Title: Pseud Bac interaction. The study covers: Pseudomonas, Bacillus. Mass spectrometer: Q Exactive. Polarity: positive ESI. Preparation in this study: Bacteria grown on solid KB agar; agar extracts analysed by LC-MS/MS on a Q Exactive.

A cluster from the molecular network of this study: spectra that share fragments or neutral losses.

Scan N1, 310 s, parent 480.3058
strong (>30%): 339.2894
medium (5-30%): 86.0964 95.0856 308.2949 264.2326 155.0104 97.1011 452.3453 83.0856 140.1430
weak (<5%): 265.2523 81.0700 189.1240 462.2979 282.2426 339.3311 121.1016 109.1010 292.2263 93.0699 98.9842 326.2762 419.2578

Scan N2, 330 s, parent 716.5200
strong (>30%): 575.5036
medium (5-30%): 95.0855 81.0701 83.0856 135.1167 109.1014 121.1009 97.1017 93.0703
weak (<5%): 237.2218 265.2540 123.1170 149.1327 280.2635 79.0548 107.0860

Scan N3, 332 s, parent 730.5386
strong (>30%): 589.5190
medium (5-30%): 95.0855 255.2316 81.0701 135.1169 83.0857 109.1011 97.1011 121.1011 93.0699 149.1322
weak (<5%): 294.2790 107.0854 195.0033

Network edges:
N3 - N2: 14.0186 (+CH2)
N2 - N1: 236.2142 (+C16H28O)

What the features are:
N2: Fragments are those of a phosphatidylethanolamine. Mass fits PE 34:2, C39H74NO8P, as [M+H]+.
N3: PE 35:2, C40H76NO8P, [M+H]+; phosphatidylethanolamine by its class-specific fragments.
N1: Lipid: LPE 18:1 (C23H46NO7P, [M+H]+).
